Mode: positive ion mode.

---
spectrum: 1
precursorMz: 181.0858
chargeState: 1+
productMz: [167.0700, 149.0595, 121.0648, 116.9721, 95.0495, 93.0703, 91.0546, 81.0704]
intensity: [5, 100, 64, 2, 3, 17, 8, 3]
ion: ["C9H11O3+", "C9H9O2+", "C8H9O+", null, null, "C7H9+", "C7H7+", null]
-> Ion formula C10H13O3+; adduct and structure open. Eluted at 4.3 min.

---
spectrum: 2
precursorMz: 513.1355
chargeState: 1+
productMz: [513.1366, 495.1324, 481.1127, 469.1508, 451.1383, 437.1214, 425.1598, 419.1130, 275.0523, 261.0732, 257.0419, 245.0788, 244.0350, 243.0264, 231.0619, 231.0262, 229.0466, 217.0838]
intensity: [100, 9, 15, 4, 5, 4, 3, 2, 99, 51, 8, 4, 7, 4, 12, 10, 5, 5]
ion: ["C24H26NaO11+ (precursor)", null, "C23H22NaO10+", null, "C23H24NaO8+", null, null, null, "C12H12NaO6+", "C12H14NaO5+", "C12H10NaO5+", null, null, "C11H8NaO5+", null, "C10H8NaO5+", "C11H10NaO4+", "C11H14NaO3+"]
-> Likely formula C24H26O11 ([M+Na]+, ion C24H26NaO11+). Eluted at 4.4 min.

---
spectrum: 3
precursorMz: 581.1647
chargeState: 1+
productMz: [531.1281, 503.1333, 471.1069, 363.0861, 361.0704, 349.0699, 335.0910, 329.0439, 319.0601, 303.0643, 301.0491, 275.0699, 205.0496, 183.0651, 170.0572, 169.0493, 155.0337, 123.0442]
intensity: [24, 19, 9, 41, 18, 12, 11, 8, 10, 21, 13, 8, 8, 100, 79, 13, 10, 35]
ion: ["C29H23O10+", "C28H23O9+", "C27H19O8+", "C21H15O6+", "C21H13O6+", null, "C20H15O5+", null, "C19H11O5+", null, null, "C18H11O3+", "C11H9O4+", "C9H11O4+", "C8H10O4+•", "C8H9O4+", "C7H7O4+", "C7H7O2+"]
-> Likely formula C30H28O12 ([M+H]+, ion C30H29O12+). Eluted at 4.5 min.

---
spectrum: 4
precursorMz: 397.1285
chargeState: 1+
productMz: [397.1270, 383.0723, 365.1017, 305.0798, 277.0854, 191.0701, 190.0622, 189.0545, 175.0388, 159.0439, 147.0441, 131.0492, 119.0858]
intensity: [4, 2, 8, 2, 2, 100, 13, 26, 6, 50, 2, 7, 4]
ion: ["C22H21O7+ (precursor)", null, "C21H17O6+", null, null, "C11H11O3+", "C11H10O3+•", "C11H9O3+", "C10H7O3+", "C10H7O2+", null, "C9H7O+", "C9H11+"]
-> Ion formula C22H21O7+; adduct and structure open. Eluted at 4.3 min.

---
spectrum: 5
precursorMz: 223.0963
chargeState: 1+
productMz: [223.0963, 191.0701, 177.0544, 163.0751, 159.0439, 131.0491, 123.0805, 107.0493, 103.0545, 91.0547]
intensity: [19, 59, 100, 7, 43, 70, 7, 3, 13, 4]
ion: ["C12H15O4+ (precursor)", "C11H11O3+", "C10H9O3+", "C10H11O2+", "C10H7O2+", "C9H7O+", "C8H11O+", null, "C8H7+", null]
-> Likely formula C12H14O4 ([M+H]+, ion C12H15O4+). Eluted at 4.3 min.
Chance of each structure for C12H14O4 [M+H]+: dimethyl 2-benzylpropanedioate, COC(=O)C(Cc1ccccc1)C(=O)OC (6%); dimethyl 3,3a,6,6a-tetrahydropentalene-1,4-dicarboxylate, COC(=O)C1=CCC2C(C(=O)OC)=CCC12 (4%); something else (90%)

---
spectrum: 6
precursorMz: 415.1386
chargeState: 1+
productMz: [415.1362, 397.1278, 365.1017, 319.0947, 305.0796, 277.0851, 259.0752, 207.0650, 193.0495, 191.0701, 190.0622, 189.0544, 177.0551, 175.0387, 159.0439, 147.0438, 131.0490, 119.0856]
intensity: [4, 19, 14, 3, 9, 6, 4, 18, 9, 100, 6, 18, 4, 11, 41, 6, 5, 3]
ion: ["C22H23O8+ (precursor)", "C22H21O7+", "C21H17O6+", null, null, null, null, "C11H11O4+", "C10H9O4+", "C11H11O3+", null, "C11H9O3+", "C10H9O3+", "C10H7O3+", "C10H7O2+", "C9H7O2+", "C9H7O+", null]
-> Ion formula C22H23O8+; adduct and structure open. Eluted at 4.4 min.

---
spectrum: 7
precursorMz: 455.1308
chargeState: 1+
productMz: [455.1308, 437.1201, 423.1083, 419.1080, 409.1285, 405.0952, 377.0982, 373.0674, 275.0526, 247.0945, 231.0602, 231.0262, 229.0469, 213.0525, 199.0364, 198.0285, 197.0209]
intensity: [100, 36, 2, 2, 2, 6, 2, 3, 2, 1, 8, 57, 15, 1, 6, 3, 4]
ion: ["C22H24NaO9+ (precursor)", "C22H22NaO8+", null, null, null, null, null, null, "C12H12NaO6+", null, null, "C10H8NaO5+", "C11H10NaO4+", null, "C10H8NaO3+", null, "C10H6NaO3+"]
-> Likely formula C22H24O9 ([M+Na]+, ion C22H24NaO9+). Eluted at 4.5 min.

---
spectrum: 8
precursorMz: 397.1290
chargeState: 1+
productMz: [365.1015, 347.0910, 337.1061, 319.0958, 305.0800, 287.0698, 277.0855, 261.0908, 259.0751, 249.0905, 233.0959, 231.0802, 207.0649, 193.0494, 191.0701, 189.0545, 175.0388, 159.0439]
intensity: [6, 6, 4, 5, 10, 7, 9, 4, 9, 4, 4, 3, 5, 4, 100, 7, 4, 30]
ion: ["C21H17O6+", "C21H15O5+", null, null, null, "C19H11O3+", "C18H13O3+", null, "C18H11O2+", "C17H13O2+", "C17H13O+", null, "C11H11O4+", null, "C11H11O3+", "C11H9O3+", "C10H7O3+", "C10H7O2+"]
-> Ion formula C22H21O7+; adduct and structure open. Eluted at 4.4 min.
Chance of each structure for C22H20O7 [M+H]+: Preussomerin YT2, COC1CCC23Oc4cccc5c4C(Oc4ccc(O)c1c42)(O3)C(OC)CC5=O (13%); COC(=O)C1=COC2OC3C(=Cc4ccc(C)c(OC)c4)C(=O)OC34C=CC1C24 (3%); something else (84%)

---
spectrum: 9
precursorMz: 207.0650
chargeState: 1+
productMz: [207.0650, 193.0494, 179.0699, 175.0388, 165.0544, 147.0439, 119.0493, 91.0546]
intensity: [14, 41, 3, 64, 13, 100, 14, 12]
ion: ["C11H11O4+ (precursor)", "C10H9O4+", null, "C10H7O3+", "C9H9O3+", "C9H7O2+", "C8H7O+", "C7H7+"]
-> Ion formula C11H11O4+; adduct and structure open. Eluted at 4.4 min.

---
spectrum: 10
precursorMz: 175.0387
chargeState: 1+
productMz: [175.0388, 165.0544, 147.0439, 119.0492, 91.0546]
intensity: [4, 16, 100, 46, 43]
ion: ["C10H7O3+ (precursor)", null, "C9H7O2+", "C8H7O+", "C7H7+"]
-> Ion formula C10H7O3+; adduct and structure open. Eluted at 4.4 min.

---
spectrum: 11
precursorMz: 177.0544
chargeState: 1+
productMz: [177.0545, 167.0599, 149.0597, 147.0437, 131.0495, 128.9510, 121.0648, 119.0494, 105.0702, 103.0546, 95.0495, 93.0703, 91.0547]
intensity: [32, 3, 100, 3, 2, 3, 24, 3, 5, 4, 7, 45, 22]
ion: ["C10H9O3+ (precursor)", null, "C9H9O2+", null, null, null, "C8H9O+", null, "C8H9+", "C8H7+", "C6H7O+", "C7H9+", "C7H7+"]
-> Ion formula C10H9O3+; adduct and structure open. Likely class: Benzofurans. Eluted at 4.4 min.

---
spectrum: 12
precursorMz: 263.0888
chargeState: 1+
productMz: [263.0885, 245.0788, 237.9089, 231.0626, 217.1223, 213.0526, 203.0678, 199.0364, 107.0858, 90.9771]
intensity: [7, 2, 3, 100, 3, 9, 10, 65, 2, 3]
ion: ["C12H16NaO5+ (precursor)", null, null, "C11H12NaO4+", null, null, "C10H12NaO3+", null, null, null]
-> Ion formula C12H16NaO5+; adduct and structure open. This ion alone may not settle the call. Eluted at 4.4 min.

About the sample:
Organism: Stachytarpheta cayennensis
MS platform: Q Exactive
Method: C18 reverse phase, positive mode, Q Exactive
Latitude and longitude as deposited: 21.62 N, 158.01 W
Material: plant
Extract: methanol-water (4:1)
Study: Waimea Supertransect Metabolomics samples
